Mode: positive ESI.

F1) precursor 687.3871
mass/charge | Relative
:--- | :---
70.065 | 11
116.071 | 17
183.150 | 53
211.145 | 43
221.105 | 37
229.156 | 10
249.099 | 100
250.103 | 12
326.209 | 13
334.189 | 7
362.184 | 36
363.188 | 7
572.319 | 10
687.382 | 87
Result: C33H51N8O8+; most likely C33H50N8O8 as [M+H]+. No structure assigned. Likely class: Polypeptides. Retention time: 5.8 min.
Assigned peaks: 70.065 C4H8N+; 116.071 C5H10NO2+; 183.150 C10H19N2O+; 211.145 C11H19N2O2+; 221.105 C10H13N4O2+; 229.156 C11H21N2O3+; 687.382 C33H51N8O8+ (precursor)
Chance of each structure for C33H50N8O8 [M+H]+: CC(C)CC(NC(=O)C1CCCN1C(=O)C(CC(C)C)NC(=O)C(Cc1cnc[nH]1)NC(=O)C1CCC(=O)N1)C(=O)N1CCCC1C(=O)O (in silico), p=0.07; CCC(C)C(NC(=O)C1CCCN1C(=O)C(CC(C)C)NC(=O)C(Cc1cnc[nH]1)NC(=O)C1CCC(=O)N1)C(=O)N1CCCC1C(=O)O (in silico), p=0.05; other, p=0.88

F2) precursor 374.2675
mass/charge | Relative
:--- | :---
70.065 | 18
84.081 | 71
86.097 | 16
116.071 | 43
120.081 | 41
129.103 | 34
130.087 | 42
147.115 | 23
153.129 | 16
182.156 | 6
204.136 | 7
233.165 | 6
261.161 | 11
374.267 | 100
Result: C18H36N3O5+; most likely C18H35N3O5 as [M+H]+. No structure assigned. Retention time: 5.9 min.
Assigned peaks: 70.065 C4H8N+; 84.081 C5H10N+; 86.097 C5H12N+; 116.071 C5H10NO2+; 120.081 C8H10N+; 129.103 C6H13N2O+; 130.087 C6H12NO2+; 153.129 C10H17O+; 261.161 C15H21N2O2+; 374.267 C18H36N3O5+ (precursor)
Chance of each structure for C18H35N3O5 [M+H]+: CCCCCCCC(O)CC(=O)NCC(=O)NC(CCCCN)C(=O)O (in silico), p=0.19; other, p=0.81

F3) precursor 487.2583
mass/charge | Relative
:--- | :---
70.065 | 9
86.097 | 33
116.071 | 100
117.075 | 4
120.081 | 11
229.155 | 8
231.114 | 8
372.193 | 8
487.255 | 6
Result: C25H35N4O6+; most likely C25H34N4O6 as [M+H]+. No structure assigned. Likely class: Polypeptides. Retention time: 6.4 min.
Assigned peaks: 70.065 C4H8N+; 86.097 C5H12N+; 116.071 C5H10NO2+; 120.081 C8H10N+; 229.155 C11H21N2O3+; 231.114 C13H15N2O2+; 372.193 C20H26N3O4+; 487.255 C25H35N4O6+ (precursor)
Chance of each structure for C25H34N4O6 [M+H]+: CC(C)CC(NC(=O)C(Cc1ccccc1)NC(=O)C1CCC(=O)N1)C(=O)N1CCCC1C(=O)O (in silico), p=0.09; CCC(C)C(NC(=O)C(Cc1ccccc1)NC(=O)C1CCC(=O)N1)C(=O)N1CCCC1C(=O)O (in silico), p=0.05; other, p=0.86

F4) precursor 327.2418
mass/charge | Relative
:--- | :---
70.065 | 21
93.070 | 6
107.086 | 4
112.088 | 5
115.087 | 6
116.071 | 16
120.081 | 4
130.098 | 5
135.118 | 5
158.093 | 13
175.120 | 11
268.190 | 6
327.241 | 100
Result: C16H31N4O3+; most likely C16H30N4O3 as [M+H]+. No structure assigned. Likely class: Carboxylic acids and derivatives. Retention time: 6.6 min.
Assigned peaks: 70.065 C4H8N+; 93.070 C7H9+; 107.086 C8H11+; 112.088 C5H10N3+; 115.087 C5H11N2O+; 116.071 C5H10NO2+; 120.081 C8H10N+; 130.098 C5H12N3O+; 135.118 C10H15+; 158.093 C6H12N3O2+; 175.120 C6H15N4O2+; 268.190 C15H26NO3+; 327.241 C16H31N4O3+ (precursor)

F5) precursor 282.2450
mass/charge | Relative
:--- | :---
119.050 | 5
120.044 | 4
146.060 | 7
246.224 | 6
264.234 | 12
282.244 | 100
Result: Best ion formula, uncertain: C17H32NO2+. Retention time: 7.7 min.
Assigned peaks: 119.050 C8H7O+; 246.224 C17H28N+; 264.234 C17H30NO+; 282.244 C17H32NO2+ (precursor)

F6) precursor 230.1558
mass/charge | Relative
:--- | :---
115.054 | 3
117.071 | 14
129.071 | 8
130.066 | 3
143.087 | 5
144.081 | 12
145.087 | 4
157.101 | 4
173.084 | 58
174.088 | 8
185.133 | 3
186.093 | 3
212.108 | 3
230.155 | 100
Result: C15H20NO+; most likely C15H19NO as [M+H]+. No structure assigned. Retention time: 7.9 min.
Assigned peaks: 115.054 C9H7+; 117.071 C9H9+; 129.071 C10H9+; 130.066 C9H8N+; 144.081 C10H10N+; 157.101 C12H13+; 173.084 C11H11NO+•; 185.133 C14H17+; 230.155 C15H20NO+ (precursor)

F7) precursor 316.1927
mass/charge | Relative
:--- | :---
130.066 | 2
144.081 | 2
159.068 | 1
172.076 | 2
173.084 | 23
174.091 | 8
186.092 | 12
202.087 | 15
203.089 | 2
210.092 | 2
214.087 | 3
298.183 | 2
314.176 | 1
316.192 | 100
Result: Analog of HMHQ (CCCCCCCc1nc2ccccc2c(O)c1C); mass difference +58.0055, +C2H2O2. 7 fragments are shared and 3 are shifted. Ion C19H26NO3+, neutral C19H25NO3. The scaffold is a hypothesis. Retention time: 9.4 min.
Assigned peaks: 130.066 C9H8N+; 144.081 C10H10N+; 172.076 C11H10NO+; 173.084 C11H11NO+•; 174.091 C11H12NO+; 186.092 C12H12NO+; 202.087 C12H12NO2+; 316.192 C19H26NO3+ (precursor)

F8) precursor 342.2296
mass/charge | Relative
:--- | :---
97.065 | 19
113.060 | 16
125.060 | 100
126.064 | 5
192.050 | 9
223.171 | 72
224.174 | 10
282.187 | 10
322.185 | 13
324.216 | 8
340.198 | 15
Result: The ion is C18H32NO5+. Retention time: 9.9 min.
Assigned peaks: 97.065 C6H9O+; 113.060 C6H9O2+; 125.060 C7H9O2+; 223.171 C14H23O2+; 324.216 C18H30NO4+

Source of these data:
Organism or sample type: Burkholderia thailandensis
Acquired on: impact II
Sample metadata: material: bacterial culture extract; extract: ethyl acetate (100%)
Keywords: microbeMAAST, Burkholderia, Virbrio
